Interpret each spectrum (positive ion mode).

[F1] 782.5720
mz:86.0962 int:7 [C5H12N+] / mz:146.9828 int:76 [C2H5NaO4P+] / mz:164.9954 int:8 / mz:184.0737 int:100 / mz:185.0796 int:4 / mz:207.9958 int:4 / mz:226.9524 int:6 / mz:239.2429 int:5 / mz:467.2564 int:5 [C23H41NaO6P+] / mz:556.8360 int:6 / mz:577.5184 int:29 / mz:578.5266 int:8 / mz:599.5035 int:48 / mz:600.5015 int:23 / mz:723.4938 int:41 [C39H73NaO8P+] / mz:724.4987 int:16 / mz:725.4978 int:5 / mz:782.5657 int:65 [C42H82NNaO8P+ precursor]
What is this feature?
Composition C42H82NNaO8P+; not identified further. Likely class: Glycerophospholipids. Confidence 0.97. Eluted at 9.8 min.

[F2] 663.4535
mz:90.9770 int:8 / mz:158.9659 int:27 / mz:226.9530 int:46 / mz:265.9667 int:11 / mz:283.2624 int:11 / mz:311.2993 int:17 / mz:383.1434 int:11 [C22H24O4P+] / mz:439.2062 int:25 [C26H32O4P+] / mz:440.2050 int:10 / mz:495.2669 int:100 [C30H40O4P+] / mz:496.2722 int:35 / mz:497.2731 int:11 / mz:551.3283 int:83 [C34H48O4P+] / mz:552.3350 int:36 / mz:607.3941 int:59 [C38H56O4P+] / mz:608.3961 int:20 / mz:609.4005 int:6 / mz:663.4587 int:27 [C42H64O4P+ precursor]
Which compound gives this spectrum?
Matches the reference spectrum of Tris(2,4-di-tert-butylphenyl)phosphate. Formula C42H63O4P, ion [M+H]+, structure CC(C)(C)c1ccc(OP(=O)(Oc2ccc(C(C)(C)C)cc2C(C)(C)C)Oc2ccc(C(C)(C)C)cc2C(C)(C)C)c(C(C)(C)C)c1. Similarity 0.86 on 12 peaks. Eluted at 11.3 min.

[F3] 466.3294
mz:133.0854 int:4 / mz:155.0108 int:7 [C3H8O5P+] / mz:294.3166 int:100 [C20H40N+] / mz:295.3195 int:24 / mz:312.3278 int:18 [C20H42NO+] / mz:313.3355 int:5 / mz:392.2989 int:6 / mz:448.3248 int:7 / mz:463.3060 int:5 / mz:464.3041 int:4 / mz:466.3273 int:11 [C23H49NO6P+ precursor]
Annotation?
Ion C23H49NO6P+, likely [M+H]+ of C23H48NO6P; structure open. Likely class: Glycerophospholipids. Confidence 0.98. Eluted at 7.2 min.
Possible structures for C23H48NO6P [M+H]+ (probability): CCCCCCCCC=CCCCCCCCCNCCOP(=O)(O)OCC(O)CO (in silico) (0.09); not listed (0.91)

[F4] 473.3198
mz:129.9881 int:5 / mz:184.8907 int:5 / mz:249.0447 int:4 / mz:249.0703 int:21 / mz:305.1315 int:40 [C17H22O3P+] / mz:306.1295 int:8 / mz:361.1923 int:100 [C21H30O3P+] / mz:362.1986 int:26 / mz:417.2580 int:13 [C25H38O3P+] / mz:418.2628 int:4 / mz:473.3219 int:6 [C29H46O3P+ precursor]
Annotation?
Ion C29H46O3P+, likely [M+H]+ of C29H45O3P; structure open. Likely class: Benzene and substituted derivatives. Confidence 0.94. Eluted at 9.2 min.
Possible structures for C29H45O3P [M+H]+ (probability): CC(C)(C)c1ccc(OP(C)(=O)Oc2ccc(C(C)(C)C)cc2C(C)(C)C)c(C(C)(C)C)c1 (0.25); bis(2,4-ditert-butylphenyl) methyl phosphite, COP(Oc1ccc(C(C)(C)C)cc1C(C)(C)C)Oc1ccc(C(C)(C)C)cc1C(C)(C)C (0.14); Cc1cc(C(C)(C)C)c(OP(O)Oc2ccc(C(C)(C)C)cc2C(C)(C)C)c(C(C)(C)C)c1 (0.11); not listed (0.50)

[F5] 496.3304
mz:114.0930 int:4 / mz:132.1019 int:81 [C6H14NO2+] / mz:133.1061 int:6 / mz:150.1125 int:44 [C6H16NO3+] / mz:151.1166 int:5 / mz:212.0588 int:72 [C6H14NO5S+] / mz:213.0607 int:9 / mz:214.0574 int:5 / mz:230.0694 int:100 [C6H16NO6S+] / mz:231.0708 int:9 / mz:303.1843 int:12 / mz:311.2935 int:49 / mz:312.2981 int:12 / mz:402.8517 int:4 / mz:416.3765 int:6 [C24H50NO4+] / mz:417.3724 int:5 / mz:494.5642 int:10 / mz:496.3291 int:6 [C24H50NO7S+ precursor]
Best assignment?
Ion C24H50NO7S+, likely [M+H]+ of C24H49NO7S; structure open. Confidence 0.93. Eluted at 7.6 min.
Possible structures for C24H49NO7S [M+H]+ (probability): CCCCCCCCCCCCCCCCCC(=O)OCCN(CCO)CCOS(=O)(=O)O (in silico) (0.21); not listed (0.79)

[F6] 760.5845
mz:124.9997 int:2 / mz:146.9838 int:4 / mz:184.0420 int:2 / mz:184.0742 int:100 [C5H15NO4P+] / mz:185.0766 int:8 / mz:226.9525 int:2 / mz:552.5019 int:2 / mz:574.4869 int:2 / mz:757.5210 int:27 / mz:758.0201 int:21 / mz:758.5259 int:11 / mz:759.0203 int:6 / mz:760.5890 int:8 [C42H83NO8P+ precursor]
Annotation?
[M+H]+ of PC 34:1, C42H82NO8P. Confidence 0.97. Eluted at 9.5 min.

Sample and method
Source: Mus musculus
Acquired on: impact
Preparation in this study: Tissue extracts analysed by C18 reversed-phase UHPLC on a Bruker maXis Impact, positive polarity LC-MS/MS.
Treatment: Candida colonization
Method: C18 RP-UHPLC positive maXis Impact
Material: cervix
